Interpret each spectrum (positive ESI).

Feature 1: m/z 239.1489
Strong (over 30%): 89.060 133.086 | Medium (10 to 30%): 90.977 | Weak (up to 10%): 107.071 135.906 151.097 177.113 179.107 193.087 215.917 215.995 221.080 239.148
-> The ion is C10H23O6+. Likely class: Organooxygen compounds. May be an in-source fragment. Confidence 1.00. It comes off at 143 s.
Fragment ions: 239.148 C10H23O6+ (precursor) | 151.097 C6H15O4+ (C4H8O2 lost) | 133.086 C6H13O3+ | 89.060 C4H9O2+

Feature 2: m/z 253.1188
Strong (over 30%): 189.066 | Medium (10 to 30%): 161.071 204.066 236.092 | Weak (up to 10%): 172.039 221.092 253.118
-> The ion is C12H17N2O4+. Confidence 0.98. It comes off at 263 s.
Fragment ions: 253.118 C12H17N2O4+ (precursor) | 236.092 C12H14NO4+ (NH3 lost) | 204.066 C11H10NO3+ (CH7NO lost) | 189.066 C10H9N2O2+ (C2H8O2 lost) | 172.039 C10H6NO2+ (C2H11NO2 lost) | 161.071 C9H9N2O+ (C3H8O3 lost)

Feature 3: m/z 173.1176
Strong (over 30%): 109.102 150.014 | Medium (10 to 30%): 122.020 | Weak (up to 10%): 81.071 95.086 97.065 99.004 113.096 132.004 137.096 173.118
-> C9H17O3+; most likely C9H16O3 as [M+H]+. No structure assigned. Confidence 0.92. It comes off at 266 s.
Fragment ions: 173.118 C9H17O3+ (precursor) | 137.096 C9H13O+ (2 H2O lost) | 109.102 C8H13+ (CH2O2 + H2O lost) | 95.086 C7H11+ (C2H6O3 lost)
Structure candidates for C9H16O3 [M+H]+, most likely first: FA 9:1+1O, O=CCCCCCCCC(=O)O, p=0.12 | 8-oxo-nonanoic acid, CC(=O)CCCCCCC(=O)O, p=0.09 | none of these, p=0.79

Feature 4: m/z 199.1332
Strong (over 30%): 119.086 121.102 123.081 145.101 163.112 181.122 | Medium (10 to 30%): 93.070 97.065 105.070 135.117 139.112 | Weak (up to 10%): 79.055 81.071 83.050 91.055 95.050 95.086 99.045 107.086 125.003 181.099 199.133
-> C11H19O3+; most likely C11H18O3 as [M+H]+. No structure assigned. Confidence 0.89. It comes off at 296 s.
Fragment ions: 199.133 C11H19O3+ (precursor) | 181.122 C11H17O2+ (H2O lost) | 163.112 C11H15O+ (2 H2O lost) | 145.101 C11H13+ (3 H2O lost) | 139.112 C9H15O+ (C2H4O2 lost) | 135.117 C10H15+ (CH2O2 + H2O lost) | 123.081 C8H11O+ (C3H8O2 lost) | 121.102 C9H13+ (C2H6O3 lost) | 119.086 C9H11+ (C2H8O3 lost) | 107.086 C8H11+ (C3H8O3 lost) | 105.070 C8H9+ (C3H10O3 lost) | 97.065 C6H9O+ | 95.086 C7H11+ | 95.050 C6H7O+ | 93.070 C7H9+ | 91.055 C7H7+ | 81.071 C6H9+ | 79.055 C6H7+

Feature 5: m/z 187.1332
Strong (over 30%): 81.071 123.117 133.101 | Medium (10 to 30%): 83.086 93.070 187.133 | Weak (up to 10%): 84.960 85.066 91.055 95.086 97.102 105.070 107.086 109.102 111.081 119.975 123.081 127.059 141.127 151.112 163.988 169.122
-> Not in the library, but it fragments like 3-hydroxy-8-undecenoic acid (CCC=CCCCCC(O)CC(=O)O) offset by -14.0157 = -CH2. Likely C10H18O3, observed as [M+H]+. Treat the relationship as a lead only. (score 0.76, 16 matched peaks). It comes off at 316 s.
Fragment ions: 187.133 C10H19O3+ (precursor) | 169.122 C10H17O2+ (H2O lost) | 151.112 C10H15O+ (2 H2O lost) | 141.127 C9H17O+ (CH2O2 lost) | 133.101 C10H13+ (3 H2O lost) | 123.117 C9H15+ (CH2O2 + H2O lost) | 123.081 C8H11O+ (C2H8O2 lost) | 109.102 C8H13+ (C2H6O3 lost) | 107.086 C8H11+ (C2H8O3 lost) | 105.070 C8H9+ (C2H10O3 lost) | 97.102 C7H13+ (C3H6O3 lost) | 95.086 C7H11+ (C3H8O3 lost) | 93.070 C7H9+ (C3H10O3 lost) | 91.055 C7H7+ (C3H12O3 lost) | 85.066 C5H9O+ | 83.086 C6H11+ | 81.071 C6H9+

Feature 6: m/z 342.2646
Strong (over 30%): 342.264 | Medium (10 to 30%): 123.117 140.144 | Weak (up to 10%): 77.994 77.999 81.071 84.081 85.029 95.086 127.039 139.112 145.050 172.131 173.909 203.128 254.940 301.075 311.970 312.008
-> Formula only (level 4): ion C19H36NO4+; adduct uncertain. It comes off at 329 s.
Fragment ions: 342.264 C19H36NO4+ (precursor) | 203.128 C10H19O4+ | 145.050 C6H9O4+ | 140.144 C9H18N+ | 139.112 C9H15O+ | 127.039 C6H7O3+ | 123.117 C9H15+ | 95.086 C7H11+ | 85.029 C4H5O2+ | 84.081 C5H10N+ | 81.071 C6H9+

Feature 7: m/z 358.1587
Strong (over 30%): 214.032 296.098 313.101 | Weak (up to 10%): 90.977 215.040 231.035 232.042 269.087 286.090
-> Best formula C19H23N3O2S as [M+H]+; not identified further. It comes off at 401 s.
Fragment ions: 313.101 C17H17N2O2S+ (C2H7N lost) | 296.098 C17H16N2OS+• | 286.090 C16H16NO2S+ (C3H8N2 lost) | 214.032 C12H8NOS+

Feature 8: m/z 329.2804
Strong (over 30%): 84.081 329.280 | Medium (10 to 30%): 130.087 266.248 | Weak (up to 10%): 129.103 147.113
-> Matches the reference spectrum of Lauroyl Lysine. Formula C18H36N2O3, ion [M+H]+, structure CCCCCCCCCCCC(=O)NCCCCC(N)C(=O)O. Branching and double-bond position are not determined by this spectrum. Class: Carboxylic acids and derivatives. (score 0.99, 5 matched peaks). It comes off at 434 s.
Fragment ions: 329.280 C18H37N2O3+ (precursor) | 266.248 C17H32NO+ (CH5NO2 lost) | 147.113 C6H15N2O2+ | 130.087 C6H12NO2+ | 129.103 C6H13N2O+ | 84.081 C5H10N+

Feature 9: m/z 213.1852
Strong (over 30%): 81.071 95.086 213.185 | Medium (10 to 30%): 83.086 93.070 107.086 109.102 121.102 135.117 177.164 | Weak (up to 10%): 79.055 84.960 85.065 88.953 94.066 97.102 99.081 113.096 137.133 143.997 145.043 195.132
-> The ion is C13H25O2+. Confidence 1.00. It comes off at 475 s.
Fragment ions: 213.185 C13H25O2+ (precursor) | 177.164 C13H21+ (2 H2O lost) | 137.133 C10H17+ (C3H8O2 lost) | 135.117 C10H15+ (C3H10O2 lost) | 113.096 C7H13O+ | 109.102 C8H13+ | 107.086 C8H11+ | 99.081 C6H11O+ | 97.102 C7H13+ | 95.086 C7H11+ | 93.070 C7H9+ | 85.065 C5H9O+ | 83.086 C6H11+ | 81.071 C6H9+ | 79.055 C6H7+

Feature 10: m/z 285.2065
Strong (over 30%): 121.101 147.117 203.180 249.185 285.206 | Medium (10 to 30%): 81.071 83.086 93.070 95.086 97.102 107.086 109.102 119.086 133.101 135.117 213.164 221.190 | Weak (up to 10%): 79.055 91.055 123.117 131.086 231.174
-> The ion is C16H29O4+. Confidence 1.00. It comes off at 507 s.
Fragment ions: 285.206 C16H29O4+ (precursor) | 249.185 C16H25O2+ (2 H2O lost) | 231.174 C16H23O+ (3 H2O lost) | 221.190 C15H25O+ (CH2O2 + H2O lost) | 213.164 C16H21+ (H8O4 lost) | 203.180 C15H23+ (CH6O4 lost) | 147.117 C11H15+ | 135.117 C10H15+ | 133.101 C10H13+ | 131.086 C10H11+ | 123.117 C9H15+ | 121.101 C9H13+ | 119.086 C9H11+ | 109.102 C8H13+ | 107.086 C8H11+ | 97.102 C7H13+ | 95.086 C7H11+ | 93.070 C7H9+ | 91.055 C7H7+ | 83.086 C6H11+ | 81.071 C6H9+ | 79.055 C6H7+

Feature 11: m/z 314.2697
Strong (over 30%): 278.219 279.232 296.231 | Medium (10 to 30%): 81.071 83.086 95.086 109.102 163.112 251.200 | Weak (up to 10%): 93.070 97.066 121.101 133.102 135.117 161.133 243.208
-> The ion is C18H36NO3+. Likely class: Fatty Acyls. Confidence 0.97. It comes off at 534 s.
Fragment ions: 279.232 C18H31O2+ (H2O + NH3 lost) | 251.200 C16H27O2+ (C2H9NO lost) | 163.112 C11H15O+ | 161.133 C12H17+ | 135.117 C10H15+ | 133.102 C10H13+ | 121.101 C9H13+ | 109.102 C8H13+ | 97.066 C6H9O+ | 95.086 C7H11+ | 93.070 C7H9+ | 83.086 C6H11+ | 81.071 C6H9+

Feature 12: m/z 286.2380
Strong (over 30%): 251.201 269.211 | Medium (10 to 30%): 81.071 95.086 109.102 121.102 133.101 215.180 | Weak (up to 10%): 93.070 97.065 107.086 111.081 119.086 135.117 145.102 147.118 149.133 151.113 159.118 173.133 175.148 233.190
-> The ion is C16H32NO3+. Confidence 1.00. It comes off at 534 s.
Fragment ions: 269.211 C16H29O3+ (NH3 lost) | 251.201 C16H27O2+ (H2O + NH3 lost) | 233.190 C16H25O+ (2 H2O + NH3 lost) | 215.180 C16H23+ (H9NO3 lost) | 175.148 C13H19+ | 173.133 C13H17+ | 151.113 C10H15O+ | 149.133 C11H17+ | 145.102 C11H13+ | 135.117 C10H15+ | 133.101 C10H13+ | 121.102 C9H13+ | 119.086 C9H11+ | 111.081 C7H11O+ | 109.102 C8H13+ | 107.086 C8H11+ | 97.065 C6H9O+ | 95.086 C7H11+ | 93.070 C7H9+ | 81.071 C6H9+

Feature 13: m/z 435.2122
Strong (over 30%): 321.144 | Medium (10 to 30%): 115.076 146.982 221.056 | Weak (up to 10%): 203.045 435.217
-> C18H37NaO8P+; most likely C18H37O8P as [M+Na]+. No structure assigned. Likely class: Organic phosphoric acids and derivatives. Confidence 0.98. It comes off at 550 s.
Fragment ions: 435.217 C18H37NaO8P+ (precursor) | 321.144 C12H27NaO6P+ | 221.056 C6H15NaO5P+ | 203.045 C6H13NaO4P+ | 146.982 C2H5NaO4P+ | 115.076 C6H11O2+
Structure candidates for C18H37O8P [M+Na]+, most likely first: bis(2-butoxyethyl) 2-(4-oxobutoxy)ethyl phosphate, CCCCOCCOP(=O)(OCCOCCCC)OCCOCCCC=O, p=0.11 | CCCCOCCOP(=O)(OCCOCCCC)OCCOC(=O)CCC (in silico), p=0.08 | CCCCOCCOP(=O)(OCCOCCCC)OCCOC(=O)C(C)C (in silico), p=0.03 | none of these, p=0.78

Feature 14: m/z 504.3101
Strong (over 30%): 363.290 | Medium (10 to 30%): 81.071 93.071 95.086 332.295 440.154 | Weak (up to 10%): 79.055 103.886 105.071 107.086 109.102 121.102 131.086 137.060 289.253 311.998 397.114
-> Level 3: LPE 20:3 | C25H46NO7P | [M+H]+. It comes off at 552 s.
Fragment ions: 363.290 C23H39O3+ | 332.295 C22H38NO+ | 289.253 C20H33O+ | 137.060 C8H9O2+ | 131.086 C10H11+ | 121.102 C9H13+ | 109.102 C8H13+ | 107.086 C8H11+ | 105.071 C8H9+ | 95.086 C7H11+ | 93.071 C7H9+ | 81.071 C6H9+ | 79.055 C6H7+

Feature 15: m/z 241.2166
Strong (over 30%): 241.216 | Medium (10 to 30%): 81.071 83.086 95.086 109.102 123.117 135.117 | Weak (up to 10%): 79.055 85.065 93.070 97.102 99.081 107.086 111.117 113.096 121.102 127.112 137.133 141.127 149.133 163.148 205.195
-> Level 3: related to FA 20:2, with -C5H8 (-68.0626 Da). Ion C15H29O2+, neutral C15H28O2. The link is tentative. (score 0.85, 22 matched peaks). It comes off at 553 s.
Fragment ions: 241.216 C15H29O2+ (precursor) | 205.195 C15H25+ (2 H2O lost) | 163.148 C12H19+ (C3H10O2 lost) | 137.133 C10H17+ | 123.117 C9H15+ | 121.102 C9H13+ | 111.117 C8H15+ | 109.102 C8H13+ | 107.086 C8H11+ | 99.081 C6H11O+ | 97.102 C7H13+ | 95.086 C7H11+ | 93.070 C7H9+ | 85.065 C5H9O+ | 83.086 C6H11+ | 81.071 C6H9+ | 79.055 C6H7+

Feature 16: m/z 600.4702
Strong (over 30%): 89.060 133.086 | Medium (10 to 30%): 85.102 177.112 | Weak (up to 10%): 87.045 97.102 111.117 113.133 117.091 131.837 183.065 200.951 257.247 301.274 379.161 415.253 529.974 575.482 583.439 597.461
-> C30H62O10, [M+NH4]+: Polidocanol or an isomer (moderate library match). CCCCCCCCCCCCOCCOCCOCCOCCOCCOCCOCCOCCOCCO Branching and double-bond position are not determined by this spectrum. Class: Organic oxygen compounds > Organooxygen compounds. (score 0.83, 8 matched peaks). It comes off at 588 s.
Fragment ions: 301.274 C18H37O3+ | 257.247 C16H33O2+ | 177.112 C8H17O4+ | 133.086 C6H13O3+ | 117.091 C6H13O2+ | 89.060 C4H9O2+ | 85.102 C6H13+

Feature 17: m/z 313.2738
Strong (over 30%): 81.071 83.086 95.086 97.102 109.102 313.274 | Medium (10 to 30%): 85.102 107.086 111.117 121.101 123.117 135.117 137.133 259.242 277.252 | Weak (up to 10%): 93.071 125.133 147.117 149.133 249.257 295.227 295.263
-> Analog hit: Lactobacillic acid | CCCCCCC1CC1CCCCCCCCCC(=O)O | [M+H]+ | delta +15.9949 | +O. That gives C19H36O3 ([M+H]+). Treat the relationship as a lead only. It comes off at 600 s.
Fragment ions: 313.274 C19H37O3+ (precursor) | 295.263 C19H35O2+ (H2O lost) | 277.252 C19H33O+ (2 H2O lost) | 149.133 C11H17+ | 137.133 C10H17+ | 135.117 C10H15+ | 125.133 C9H17+ | 123.117 C9H15+ | 121.101 C9H13+ | 111.117 C8H15+ | 109.102 C8H13+ | 107.086 C8H11+ | 97.102 C7H13+ | 95.086 C7H11+ | 93.071 C7H9+ | 85.102 C6H13+ | 83.086 C6H11+ | 81.071 C6H9+

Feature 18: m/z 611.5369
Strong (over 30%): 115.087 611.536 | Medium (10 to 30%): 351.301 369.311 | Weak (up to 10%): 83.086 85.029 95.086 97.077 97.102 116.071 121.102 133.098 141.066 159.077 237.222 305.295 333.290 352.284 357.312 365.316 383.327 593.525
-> C36H71N2O5+; most likely C36H70N2O5 as [M+H]+. No structure assigned. Likely class: Carboxylic acids and derivatives. Confidence 0.97. It comes off at 824 s.
Fragment ions: 611.536 C36H71N2O5+ (precursor) | 593.525 C36H69N2O4+ (H2O lost) | 369.311 C21H41N2O3+ | 365.316 C22H41N2O2+ | 352.284 C21H38NO3+ | 351.301 C21H39N2O2+ | 333.290 C21H37N2O+ | 237.222 C16H29O+ | 116.071 C5H10NO2+ | 115.087 C5H11N2O+
Structure candidates for C36H70N2O5 [M+H]+, most likely first: CCCCCCCCCCCCCC(CC(=O)NC(CCCN)C(=O)O)OC(=O)CCCCCCCCCCCC(C)C (in silico), p=0.08 | CCCCCCCCCCCCCCC(=O)OC(CCCCCCCCCCCCC)CC(=O)NC(CCCN)C(=O)O (in silico), p=0.03 | CC(C)CCCCCCCCCCCC(=O)OC(CCCCCCCCCCC(C)C)CC(=O)NC(CCCN)C(=O)O (in silico), p=0.03 | none of these, p=0.86

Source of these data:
Species: Mus musculus
MS platform: Q Exactive
Study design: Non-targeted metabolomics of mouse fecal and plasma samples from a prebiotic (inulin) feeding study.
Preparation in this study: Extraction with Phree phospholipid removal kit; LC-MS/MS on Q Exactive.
Extract: Phree phospholipid removal kit
Material: plasma
Treatment: inulin prebiotic
Dataset: Plasma and Fecal Samples
